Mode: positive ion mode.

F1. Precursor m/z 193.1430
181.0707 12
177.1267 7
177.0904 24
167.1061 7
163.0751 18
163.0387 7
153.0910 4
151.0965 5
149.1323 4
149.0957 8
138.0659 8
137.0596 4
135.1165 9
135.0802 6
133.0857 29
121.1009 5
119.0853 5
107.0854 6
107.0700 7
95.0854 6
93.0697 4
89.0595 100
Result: Likely formula C9H20O4 ([M+H]+, ion C9H21O4+). (p = 0.93). Eluted at 11.9 min.
Fragment ions: 89.0595 = C4H9O2+ (loss of C5H12O2); 93.0697 = C7H9+ (loss of C2H12O4); 95.0854 = C7H11+ (loss of C2H10O4); 107.0700 = C4H11O3+ (loss of C5H10O); 107.0854 = C8H11+ (loss of CH10O4); 121.1009 = C9H13+ (loss of H8O4); 133.0857 = C6H13O3+ (loss of C3H8O); 151.0965 = C6H15O4+ (loss of C3H6)

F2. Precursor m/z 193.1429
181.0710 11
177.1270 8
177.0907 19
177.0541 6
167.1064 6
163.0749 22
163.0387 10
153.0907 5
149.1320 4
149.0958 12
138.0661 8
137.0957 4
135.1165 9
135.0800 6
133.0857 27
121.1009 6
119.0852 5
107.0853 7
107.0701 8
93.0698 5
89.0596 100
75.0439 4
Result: Likely formula C9H20O4 ([M+H]+, ion C9H21O4+). (p = 0.93). Eluted at 12.3 min.
Fragment ions: 75.0439 = C3H7O2+ (loss of C6H14O2); 89.0596 = C4H9O2+ (loss of C5H12O2); 93.0698 = C7H9+ (loss of C2H12O4); 107.0701 = C4H11O3+ (loss of C5H10O); 107.0853 = C8H11+ (loss of CH10O4); 121.1009 = C9H13+ (loss of H8O4); 133.0857 = C6H13O3+ (loss of C3H8O)

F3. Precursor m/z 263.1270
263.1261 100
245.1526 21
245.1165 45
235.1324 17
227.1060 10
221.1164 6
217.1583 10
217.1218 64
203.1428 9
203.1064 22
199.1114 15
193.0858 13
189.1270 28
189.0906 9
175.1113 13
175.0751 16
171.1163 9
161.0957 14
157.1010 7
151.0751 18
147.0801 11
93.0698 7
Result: Ion formula C15H19O4+; adduct and structure open. (p = 1.00). Eluted at 13.9 min.
Fragment ions: 93.0698 = C7H9+ (loss of C8H10O4); 147.0801 = C10H11O+ (loss of C5H8O3); 151.0751 = C9H11O2+ (loss of C6H8O2); 157.1010 = C12H13+ (loss of C3H6O4); 161.0957 = C11H13O+ (loss of C4H6O3); 171.1163 = C13H15+ (loss of C2H4O4); 175.0751 = C11H11O2+ (loss of C4H8O2); 175.1113 = C12H15O+ (loss of C3H4O3); 189.0906 = C12H13O2+ (loss of C3H6O2); 189.1270 = C13H17O+ (loss of C2H2O3); 193.0858 = C11H13O3+ (loss of C4H6O); 199.1114 = C14H15O+ (loss of CH2O2 + H2O); 203.1064 = C13H15O2+ (loss of C2H4O2); 217.1218 = C14H17O2+ (loss of CH2O2); 221.1164 = C13H17O3+ (loss of C2H2O); 227.1060 = C15H15O2+ (loss of 2 H2O); 235.1324 = C14H19O3+ (loss of CO); 245.1165 = C15H17O3+ (loss of H2O); 263.1261 = C15H19O4+ precursor

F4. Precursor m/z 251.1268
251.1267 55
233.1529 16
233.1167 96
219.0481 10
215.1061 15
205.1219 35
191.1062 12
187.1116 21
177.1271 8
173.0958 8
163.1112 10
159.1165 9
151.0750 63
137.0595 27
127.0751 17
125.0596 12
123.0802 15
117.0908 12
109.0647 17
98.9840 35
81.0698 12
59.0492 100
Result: Likely formula C14H18O4 ([M+H]+, ion C14H19O4+). (p = 0.79). Eluted at 14.1 min.
Fragment ions: 59.0492 = C3H7O+ (loss of C11H12O3); 81.0698 = C6H9+ (loss of C8H10O4); 109.0647 = C7H9O+ (loss of C7H10O3); 117.0908 = C6H13O2+ (loss of C8H6O2); 123.0802 = C8H11O+ (loss of C6H8O3); 125.0596 = C7H9O2+ (loss of C7H10O2); 127.0751 = C7H11O2+ (loss of C7H8O2); 137.0595 = C8H9O2+ (loss of C6H10O2); 151.0750 = C9H11O2+ (loss of C5H8O2); 159.1165 = C12H15+ (loss of C2H4O4); 163.1112 = C11H15O+ (loss of C3H4O3); 173.0958 = C12H13O+ (loss of C2H6O3); 177.1271 = C12H17O+ (loss of C2H2O3); 187.1116 = C13H15O+ (loss of CH2O2 + H2O); 191.1062 = C12H15O2+ (loss of C2H4O2); 205.1219 = C13H17O2+ (loss of CH2O2); 215.1061 = C14H15O2+ (loss of 2 H2O); 233.1167 = C14H17O3+ (loss of H2O); 251.1267 = C14H19O4+ precursor

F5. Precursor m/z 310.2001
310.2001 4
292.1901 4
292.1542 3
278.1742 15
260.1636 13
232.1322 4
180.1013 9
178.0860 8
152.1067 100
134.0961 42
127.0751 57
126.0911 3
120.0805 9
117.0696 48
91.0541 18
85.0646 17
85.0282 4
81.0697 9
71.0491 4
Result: Likely formula C17H27NO4 ([M+H]+, ion C17H28NO4+). (p = 0.75). Eluted at 14.3 min.
Fragment ions: 71.0491 = C4H7O+; 81.0697 = C6H9+; 85.0282 = C4H5O2+; 85.0646 = C5H9O+; 91.0541 = C7H7+; 117.0696 = C9H9+ (loss of C8H19NO4); 120.0805 = C8H10N+ (loss of C9H18O4); 127.0751 = C7H11O2+ (loss of C10H17NO2); 134.0961 = C9H12N+ (loss of C8H16O4); 152.1067 = C9H14NO+ (loss of C8H14O3); 178.0860 = C10H12NO2+ (loss of C7H16O2); 180.1013 = C10H14NO2+ (loss of C7H14O2); 232.1322 = C14H18NO2+ (loss of C3H10O2); 260.1636 = C16H22NO2+ (loss of CH6O2); 278.1742 = C16H24NO3+ (loss of CH4O); 310.2001 = C17H28NO4+ precursor

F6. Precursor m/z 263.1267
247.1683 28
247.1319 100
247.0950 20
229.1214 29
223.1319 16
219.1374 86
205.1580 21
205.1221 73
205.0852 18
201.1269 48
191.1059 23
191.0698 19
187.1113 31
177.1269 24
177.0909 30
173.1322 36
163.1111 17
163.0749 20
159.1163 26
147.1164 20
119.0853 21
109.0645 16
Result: Level 3: related to the [M+H-H2O]+ ion of artemisinin, CC1CCC2C(C)C(=O)OC3OC4(C)CCC1C32OO4, with -H2 (-2.0157 Da). That gives C15H19O4+. The formula is firmer than the structure. Eluted at 14.8 min.
Fragment ions: 109.0645 = C7H9O+ (loss of C8H10O3); 119.0853 = C9H11+ (loss of C6H8O4); 159.1163 = C12H15+ (loss of C3H4O4); 163.0749 = C10H11O2+ (loss of C5H8O2); 163.1111 = C11H15O+ (loss of C4H4O3); 173.1322 = C13H17+ (loss of C2H2O4); 177.0909 = C11H13O2+ (loss of C4H6O2); 177.1269 = C12H17O+ (loss of C3H2O3); 187.1113 = C13H15O+ (loss of C2H4O3); 191.1059 = C12H15O2+ (loss of C3H4O2); 201.1269 = C14H17O+ (loss of CH2O3); 205.0852 = C12H13O3+ (loss of C3H6O); 205.1221 = C13H17O2+ (loss of C2H2O2); 219.1374 = C14H19O2+ (loss of CO2)

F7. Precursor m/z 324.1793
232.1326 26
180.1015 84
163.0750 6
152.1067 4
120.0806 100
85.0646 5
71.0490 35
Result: Best ion formula, uncertain: C17H26NO5+. (p = 0.58). Eluted at 14.9 min.
Fragment ions: 71.0490 = C4H7O+; 85.0646 = C5H9O+; 120.0806 = C8H10N+; 152.1067 = C9H14NO+ (loss of C8H12O4); 163.0750 = C10H11O2+ (loss of C7H15NO3); 180.1015 = C10H14NO2+ (loss of C7H12O3); 232.1326 = C14H18NO2+ (loss of C3H8O3)

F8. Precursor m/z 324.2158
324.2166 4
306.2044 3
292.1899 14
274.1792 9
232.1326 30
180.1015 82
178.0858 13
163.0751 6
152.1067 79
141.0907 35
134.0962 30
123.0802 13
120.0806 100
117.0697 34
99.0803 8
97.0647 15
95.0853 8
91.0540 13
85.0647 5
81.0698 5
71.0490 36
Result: Likely formula C18H29NO4 ([M+H]+, ion C18H30NO4+). (p = 0.79). Eluted at 14.9 min.
Fragment ions: 71.0490 = C4H7O+; 81.0698 = C6H9+; 85.0647 = C5H9O+; 91.0540 = C7H7+; 95.0853 = C7H11+; 97.0647 = C6H9O+; 99.0803 = C6H11O+; 117.0697 = C9H9+; 120.0806 = C8H10N+; 123.0802 = C8H11O+; 134.0962 = C9H12N+ (loss of C9H18O4); 141.0907 = C8H13O2+ (loss of C10H17NO2); 152.1067 = C9H14NO+ (loss of C9H16O3); 163.0751 = C10H11O2+ (loss of C8H19NO2); 178.0858 = C10H12NO2+ (loss of C8H18O2); 180.1015 = C10H14NO2+ (loss of C8H16O2); 274.1792 = C17H24NO2+ (loss of CH6O2); 292.1899 = C17H26NO3+ (loss of CH4O); 324.2166 = C18H30NO4+ precursor

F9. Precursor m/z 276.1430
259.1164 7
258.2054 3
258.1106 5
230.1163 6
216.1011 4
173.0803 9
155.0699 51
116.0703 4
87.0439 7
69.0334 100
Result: Likely formula C12H18O6 ([M+NH4]+, ion C12H22NO6+). (p = 0.97). Eluted at 14.9 min.
Fragment ions: 69.0334 = C4H5O+; 87.0439 = C4H7O2+ (loss of C8H15NO4); 155.0699 = C8H11O3+ (loss of C4H11NO3); 173.0803 = C8H13O4+ (loss of C4H9NO2); 259.1164 = C12H19O6+ (loss of NH3)
Chance of each structure for C12H18O6 [M+NH4]+: 3,8,12-trimethyl-1,5,9-trioxacyclododecane-2,6,10-trione, CC1CC(=O)OCC(C)C(=O)OC(C)CC(=O)O1, p=0.10; C=C(C)C(=O)OCC(O)C(O)COC(=O)C(=C)C, p=0.08; 4,8,12-trimethyl-1,5,9-trioxacyclododecane-2,6,10-trione, CC1CC(=O)OC(C)CC(=O)OC(C)CC(=O)O1, p=0.08; CC=CC(=O)OCC(O)C(O)COC(=O)C=CC, p=0.07; 3-[3-[(Z)-but-2-enoyl]oxybutanoyloxy]butanoic acid, CC=CC(=O)OC(C)CC(=O)OC(C)CC(=O)O, p=0.05; none of these, p=0.62

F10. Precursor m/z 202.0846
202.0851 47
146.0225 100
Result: Likely formula C7H12ClN5 ([M+H]+, ion C7H13ClN5+). (p = 0.93). Eluted at 15.7 min.
Chance of each structure for C7H12ClN5 [M+H]+: Desethylterbuthylazine, CC(C)(C)Nc1nc(N)nc(Cl)n1, p=0.13; Simazine, CCN=c1nc(Cl)[nH]c(=NCC)[nH]1, p=0.08; none of these, p=0.79

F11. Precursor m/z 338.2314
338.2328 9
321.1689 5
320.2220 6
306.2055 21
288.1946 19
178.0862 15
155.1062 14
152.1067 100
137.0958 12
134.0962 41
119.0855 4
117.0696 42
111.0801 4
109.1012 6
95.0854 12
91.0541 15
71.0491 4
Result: Likely formula C19H31NO4 ([M+H]+, ion C19H32NO4+). Class: Benzene and substituted derivatives. (p = 0.99). Eluted at 15.7 min.
Fragment ions: 71.0491 = C4H7O+; 91.0541 = C7H7+; 95.0854 = C7H11+; 109.1012 = C8H13+; 111.0801 = C7H11O+; 117.0696 = C9H9+; 134.0962 = C9H12N+; 137.0958 = C9H13O+; 152.1067 = C9H14NO+ (loss of C10H18O3); 155.1062 = C9H15O2+ (loss of C10H17NO2); 178.0862 = C10H12NO2+ (loss of C9H20O2); 288.1946 = C18H26NO2+ (loss of CH6O2); 306.2055 = C18H28NO3+ (loss of CH4O); 320.2220 = C19H30NO3+ (loss of H2O); 338.2328 = C19H32NO4+ precursor

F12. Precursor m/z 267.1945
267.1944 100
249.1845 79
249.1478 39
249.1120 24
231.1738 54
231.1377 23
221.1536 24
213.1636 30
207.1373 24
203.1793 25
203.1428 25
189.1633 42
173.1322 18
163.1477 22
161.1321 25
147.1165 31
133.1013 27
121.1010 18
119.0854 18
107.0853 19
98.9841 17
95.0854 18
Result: Ion formula C16H27O3+; adduct and structure open. (p = 1.00). Eluted at 15.9 min.
Fragment ions: 95.0854 = C7H11+ (loss of C9H16O3); 107.0853 = C8H11+ (loss of C8H16O3); 119.0854 = C9H11+ (loss of C7H16O3); 121.1010 = C9H13+ (loss of C7H14O3); 133.1013 = C10H13+ (loss of C6H14O3); 147.1165 = C11H15+ (loss of C5H12O3); 161.1321 = C12H17+ (loss of C4H10O3); 163.1477 = C12H19+ (loss of C4H8O3); 173.1322 = C13H17+ (loss of C3H10O3); 189.1633 = C14H21+ (loss of C2H6O3); 203.1428 = C14H19O+ (loss of C2H8O2); 203.1793 = C15H23+ (loss of CH2O2 + H2O); 207.1373 = C13H19O2+ (loss of C3H8O); 213.1636 = C16H21+ (loss of 3 H2O); 221.1536 = C14H21O2+ (loss of C2H6O); 231.1738 = C16H23O+ (loss of 2 H2O); 249.1845 = C16H25O2+ (loss of H2O); 267.1944 = C16H27O3+ precursor

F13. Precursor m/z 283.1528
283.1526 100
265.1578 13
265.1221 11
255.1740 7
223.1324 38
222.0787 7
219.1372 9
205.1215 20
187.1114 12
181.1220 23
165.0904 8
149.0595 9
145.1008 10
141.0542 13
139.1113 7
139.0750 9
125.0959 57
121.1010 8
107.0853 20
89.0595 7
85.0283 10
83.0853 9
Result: Likely formula C15H22O5 ([M+H]+, ion C15H23O5+). (p = 0.93). Eluted at 16.2 min.
Fragment ions: 83.0853 = C6H11+; 85.0283 = C4H5O2+ (loss of C11H18O3); 89.0595 = C4H9O2+ (loss of C11H14O3); 107.0853 = C8H11+ (loss of C7H12O5); 121.1010 = C9H13+ (loss of C6H10O5); 125.0959 = C8H13O+ (loss of C7H10O4); 139.0750 = C8H11O2+ (loss of C7H12O3); 139.1113 = C9H15O+ (loss of C6H8O4); 141.0542 = C7H9O3+ (loss of C8H14O2); 145.1008 = C11H13+ (loss of C4H10O5); 149.0595 = C9H9O2+ (loss of C6H14O3); 165.0904 = C10H13O2+ (loss of C5H10O3); 181.1220 = C11H17O2+ (loss of C4H6O3); 187.1114 = C13H15O+ (loss of C2H8O4); 205.1215 = C13H17O2+ (loss of C2H6O3); 219.1372 = C14H19O2+ (loss of CH2O2 + H2O); 223.1324 = C13H19O3+ (loss of C2H4O2); 283.1526 = C15H23O5+ precursor

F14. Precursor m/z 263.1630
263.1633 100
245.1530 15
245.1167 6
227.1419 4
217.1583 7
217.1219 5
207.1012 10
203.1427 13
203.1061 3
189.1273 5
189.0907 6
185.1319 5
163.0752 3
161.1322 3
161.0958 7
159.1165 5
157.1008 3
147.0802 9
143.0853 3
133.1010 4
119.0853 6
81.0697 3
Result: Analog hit: artemisinin | CC1CCC2C(C)C(=O)OC3OC4(C)CCC1C32OO4 | [M+H-H2O]+ | delta -1.9793 | +CH2 -O. That gives C16H23O3+. Treat the relationship as a lead only. Eluted at 16.3 min.
Fragment ions: 81.0697 = C6H9+ (loss of C10H14O3); 119.0853 = C9H11+ (loss of C7H12O3); 133.1010 = C10H13+ (loss of C6H10O3); 143.0853 = C11H11+ (loss of C5H12O3); 147.0802 = C10H11O+ (loss of C6H12O2); 157.1008 = C12H13+ (loss of C4H10O3); 159.1165 = C12H15+ (loss of C4H8O3); 161.0958 = C11H13O+ (loss of C5H10O2); 161.1322 = C12H17+ (loss of C4H6O3); 185.1319 = C14H17+ (loss of C2H6O3); 189.0907 = C12H13O2+ (loss of C4H10O); 189.1273 = C13H17O+ (loss of C3H6O2); 203.1427 = C14H19O+ (loss of C2H4O2); 207.1012 = C12H15O3+ (loss of C4H8); 217.1583 = C15H21O+ (loss of CH2O2); 227.1419 = C16H19O+ (loss of 2 H2O); 245.1530 = C16H21O2+ (loss of H2O); 263.1633 = C16H23O3+ precursor

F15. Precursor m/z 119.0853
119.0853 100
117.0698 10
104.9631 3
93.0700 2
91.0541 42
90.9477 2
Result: Ion formula C9H11+; adduct and structure open. (p = 1.00). Eluted at 16.7 min.
Fragment ions: 91.0541 = C7H7+ (loss of C2H4); 93.0700 = C7H9+ (loss of C2H2); 119.0853 = C9H11+ precursor

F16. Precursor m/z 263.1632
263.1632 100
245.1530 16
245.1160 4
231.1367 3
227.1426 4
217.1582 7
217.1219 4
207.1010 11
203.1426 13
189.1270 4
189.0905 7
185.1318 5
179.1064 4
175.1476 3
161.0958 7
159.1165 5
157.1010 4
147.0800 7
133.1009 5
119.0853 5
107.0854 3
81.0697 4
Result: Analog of Terrecyclic Acid (C=C1C(=O)CC2C3CCC(C(=O)O)C12CC3(C)C); mass difference +14.0157, +CH2. Ion C16H23O3+, neutral C16H22O3. The formula is firmer than the structure. Eluted at 16.8 min.
Fragment ions: 107.0854 = C8H11+ (loss of C8H12O3); 119.0853 = C9H11+ (loss of C7H12O3); 133.1009 = C10H13+ (loss of C6H10O3); 147.0800 = C10H11O+ (loss of C6H12O2); 157.1010 = C12H13+ (loss of C4H10O3); 159.1165 = C12H15+ (loss of C4H8O3); 161.0958 = C11H13O+ (loss of C5H10O2); 175.1476 = C13H19+ (loss of C3H4O3); 179.1064 = C11H15O2+ (loss of C5H8O); 185.1318 = C14H17+ (loss of C2H6O3); 189.0905 = C12H13O2+ (loss of C4H10O); 189.1270 = C13H17O+ (loss of C3H6O2); 203.1426 = C14H19O+ (loss of C2H4O2); 207.1010 = C12H15O3+ (loss of C4H8); 217.1582 = C15H21O+ (loss of CH2O2); 227.1426 = C16H19O+ (loss of 2 H2O); 231.1367 = C15H19O2+ (loss of CH4O); 245.1530 = C16H21O2+ (loss of H2O); 263.1632 = C16H23O3+ precursor

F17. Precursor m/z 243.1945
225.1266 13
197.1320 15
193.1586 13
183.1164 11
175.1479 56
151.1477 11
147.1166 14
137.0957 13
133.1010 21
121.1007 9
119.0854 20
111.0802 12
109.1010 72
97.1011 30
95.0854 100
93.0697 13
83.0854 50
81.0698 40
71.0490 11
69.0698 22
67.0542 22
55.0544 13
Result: Best ion formula, uncertain: C14H27O3+. (p = 0.81). Eluted at 17.0 min.
Fragment ions: 55.0544 = C4H7+ (loss of C10H20O3); 67.0542 = C5H7+ (loss of C9H20O3); 69.0698 = C5H9+ (loss of C9H18O3); 71.0490 = C4H7O+ (loss of C10H20O2); 81.0698 = C6H9+ (loss of C8H18O3); 83.0854 = C6H11+ (loss of C8H16O3); 93.0697 = C7H9+ (loss of C7H18O3); 95.0854 = C7H11+ (loss of C7H16O3); 97.1011 = C7H13+ (loss of C7H14O3); 109.1010 = C8H13+ (loss of C6H14O3); 111.0802 = C7H11O+ (loss of C7H16O2); 119.0854 = C9H11+ (loss of C5H16O3); 121.1007 = C9H13+ (loss of C5H14O3); 133.1010 = C10H13+ (loss of C4H14O3); 147.1166 = C11H15+ (loss of C3H12O3); 151.1477 = C11H19+ (loss of C3H8O3); 175.1479 = C13H19+ (loss of CH8O3); 193.1586 = C13H21O+ (loss of CH6O2)

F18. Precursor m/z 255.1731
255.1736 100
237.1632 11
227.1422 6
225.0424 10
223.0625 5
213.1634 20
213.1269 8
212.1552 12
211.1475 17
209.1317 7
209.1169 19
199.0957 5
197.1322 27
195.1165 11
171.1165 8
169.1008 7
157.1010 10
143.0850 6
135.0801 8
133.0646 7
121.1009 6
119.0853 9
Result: Ion formula C18H23O+; adduct and structure open. (p = 0.95). Eluted at 17.8 min.
Fragment ions: 119.0853 = C9H11+ (loss of C9H12O); 121.1009 = C9H13+ (loss of C9H10O); 133.0646 = C9H9O+ (loss of C9H14); 135.0801 = C9H11O+ (loss of C9H12); 143.0850 = C11H11+ (loss of C7H12O); 157.1010 = C12H13+ (loss of C6H10O); 169.1008 = C13H13+ (loss of C5H10O); 171.1165 = C13H15+ (loss of C5H8O); 195.1165 = C15H15+ (loss of C3H8O); 197.1322 = C15H17+ (loss of C3H6O); 209.1317 = C16H17+ (loss of C2H6O); 211.1475 = C16H19+ (loss of C2H4O); 212.1552 = C16H20+•; 213.1269 = C15H17O+ (loss of C3H6); 213.1634 = C16H21+ (loss of C2H2O); 227.1422 = C16H19O+ (loss of C2H4); 237.1632 = C18H21+ (loss of H2O); 255.1736 = C18H23O+ precursor

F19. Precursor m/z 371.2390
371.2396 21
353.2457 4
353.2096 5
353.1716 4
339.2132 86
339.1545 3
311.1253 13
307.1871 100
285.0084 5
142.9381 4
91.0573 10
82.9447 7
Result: Unassigned. Eluted at 17.9 min.

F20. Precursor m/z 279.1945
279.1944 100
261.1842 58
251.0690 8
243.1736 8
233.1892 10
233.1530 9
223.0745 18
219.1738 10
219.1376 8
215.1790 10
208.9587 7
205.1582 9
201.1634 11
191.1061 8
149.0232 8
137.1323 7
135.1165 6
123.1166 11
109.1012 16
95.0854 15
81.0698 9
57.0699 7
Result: Ion formula C17H27O3+; adduct and structure open. (p = 0.95). Eluted at 18.2 min.
Fragment ions: 57.0699 = C4H9+; 81.0698 = C6H9+ (loss of C11H18O3); 95.0854 = C7H11+ (loss of C10H16O3); 109.1012 = C8H13+ (loss of C9H14O3); 123.1166 = C9H15+ (loss of C8H12O3); 135.1165 = C10H15+ (loss of C7H12O3); 137.1323 = C10H17+ (loss of C7H10O3); 191.1061 = C12H15O2+ (loss of C5H12O); 201.1634 = C15H21+ (loss of C2H6O3); 205.1582 = C14H21O+ (loss of C3H6O2); 215.1790 = C16H23+ (loss of CH2O2 + H2O); 219.1376 = C14H19O2+ (loss of C3H8O); 219.1738 = C15H23O+ (loss of C2H4O2); 233.1530 = C15H21O2+ (loss of C2H6O); 233.1892 = C16H25O+ (loss of CH2O2); 243.1736 = C17H23O+ (loss of 2 H2O); 261.1842 = C17H25O2+ (loss of H2O); 279.1944 = C17H27O3+ precursor

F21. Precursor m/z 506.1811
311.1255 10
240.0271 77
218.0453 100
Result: Unknown. Eluted at 18.2 min.

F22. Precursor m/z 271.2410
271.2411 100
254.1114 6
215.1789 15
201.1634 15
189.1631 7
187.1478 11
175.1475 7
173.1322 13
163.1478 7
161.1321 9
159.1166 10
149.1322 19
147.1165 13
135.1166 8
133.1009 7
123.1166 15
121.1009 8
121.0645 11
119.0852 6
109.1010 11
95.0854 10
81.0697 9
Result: Ion formula C20H31+; adduct and structure open. (p = 1.00). Eluted at 18.9 min.
Fragment ions: 81.0697 = C6H9+ (loss of C14H22); 95.0854 = C7H11+ (loss of C13H20); 109.1010 = C8H13+ (loss of C12H18); 119.0852 = C9H11+ (loss of C11H20); 121.1009 = C9H13+ (loss of C11H18); 123.1166 = C9H15+ (loss of C11H16); 133.1009 = C10H13+ (loss of C10H18); 135.1166 = C10H15+ (loss of C10H16); 147.1165 = C11H15+ (loss of C9H16); 149.1322 = C11H17+ (loss of C9H14); 159.1166 = C12H15+ (loss of C8H16); 161.1321 = C12H17+ (loss of C8H14); 163.1478 = C12H19+ (loss of C8H12); 173.1322 = C13H17+ (loss of C7H14); 175.1475 = C13H19+ (loss of C7H12); 187.1478 = C14H19+ (loss of C6H12); 189.1631 = C14H21+ (loss of C6H10); 201.1634 = C15H21+ (loss of C5H10); 215.1789 = C16H23+ (loss of C4H8); 271.2411 = C20H31+ precursor

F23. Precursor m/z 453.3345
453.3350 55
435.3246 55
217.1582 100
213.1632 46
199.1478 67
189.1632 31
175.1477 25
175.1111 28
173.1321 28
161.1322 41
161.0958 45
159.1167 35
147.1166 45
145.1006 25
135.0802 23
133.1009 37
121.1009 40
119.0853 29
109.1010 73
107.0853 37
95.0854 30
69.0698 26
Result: Ion formula C30H45O3+; adduct and structure open. (p = 1.00). Eluted at 19.3 min.
Fragment ions: 69.0698 = C5H9+; 95.0854 = C7H11+; 107.0853 = C8H11+; 109.1010 = C8H13+; 119.0853 = C9H11+; 121.1009 = C9H13+; 133.1009 = C10H13+; 135.0802 = C9H11O+; 145.1006 = C11H13+; 147.1166 = C11H15+; 159.1167 = C12H15+; 161.0958 = C11H13O+; 161.1322 = C12H17+; 173.1321 = C13H17+; 175.1111 = C12H15O+; 175.1477 = C13H19+; 189.1632 = C14H21+; 199.1478 = C15H19+; 213.1632 = C16H21+; 217.1582 = C15H21O+; 435.3246 = C30H43O2+ (loss of H2O); 453.3350 = C30H45O3+ precursor

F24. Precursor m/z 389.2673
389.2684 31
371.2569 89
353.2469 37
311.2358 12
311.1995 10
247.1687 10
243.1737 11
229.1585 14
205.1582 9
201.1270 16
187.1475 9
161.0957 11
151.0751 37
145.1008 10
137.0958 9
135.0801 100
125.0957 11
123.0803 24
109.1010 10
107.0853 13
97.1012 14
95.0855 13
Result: Ion formula C24H37O4+; adduct and structure open. (p = 0.99). Eluted at 19.3 min.
Fragment ions: 95.0855 = C7H11+; 97.1012 = C7H13+; 107.0853 = C8H11+; 109.1010 = C8H13+; 123.0803 = C8H11O+; 125.0957 = C8H13O+; 135.0801 = C9H11O+; 137.0958 = C9H13O+; 145.1008 = C11H13+; 151.0751 = C9H11O2+; 161.0957 = C11H13O+; 187.1475 = C14H19+; 201.1270 = C14H17O+ (loss of C10H20O3); 205.1582 = C14H21O+ (loss of C10H16O3); 229.1585 = C16H21O+ (loss of C8H16O3); 243.1737 = C17H23O+ (loss of C7H14O3); 247.1687 = C16H23O2+ (loss of C8H14O2); 311.1995 = C21H27O2+ (loss of C3H10O2); 311.2358 = C22H31O+ (loss of C2H6O3); 353.2469 = C24H33O2+ (loss of 2 H2O); 371.2569 = C24H35O3+ (loss of H2O); 389.2684 = C24H37O4+ precursor

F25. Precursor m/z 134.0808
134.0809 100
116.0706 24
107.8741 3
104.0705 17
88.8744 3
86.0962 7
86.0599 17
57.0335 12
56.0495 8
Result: Not annotated. Eluted at 22.8 min.

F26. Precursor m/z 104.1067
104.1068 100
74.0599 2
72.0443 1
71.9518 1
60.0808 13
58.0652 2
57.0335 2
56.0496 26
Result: Ion formula C5H14NO+; adduct and structure open. Class: Organonitrogen compounds. (p = 1.00). Eluted at 24.4 min.
Fragment ions: 56.0496 = C3H6N+ (loss of C2H8O); 57.0335 = C3H5O+ (loss of C2H9N); 58.0652 = C3H8N+ (loss of C2H6O); 60.0808 = C3H10N+ (loss of C2H4O); 74.0599 = C3H8NO+ (loss of C2H6); 104.1068 = C5H14NO+ precursor

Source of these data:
Instrument: Q Exactive HF
Preparation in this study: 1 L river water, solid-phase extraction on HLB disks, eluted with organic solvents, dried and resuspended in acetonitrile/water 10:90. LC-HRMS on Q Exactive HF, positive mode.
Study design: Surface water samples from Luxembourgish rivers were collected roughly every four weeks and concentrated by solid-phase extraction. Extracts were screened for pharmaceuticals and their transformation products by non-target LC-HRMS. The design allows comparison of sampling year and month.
Sample metadata: setting: river, Luxembourg monitoring; method: LC-HRMS Q Exactive HF, positive mode; material: river surface water; extract: solid-phase extraction (HLB disk), acetonitrile/water 10:90
Study: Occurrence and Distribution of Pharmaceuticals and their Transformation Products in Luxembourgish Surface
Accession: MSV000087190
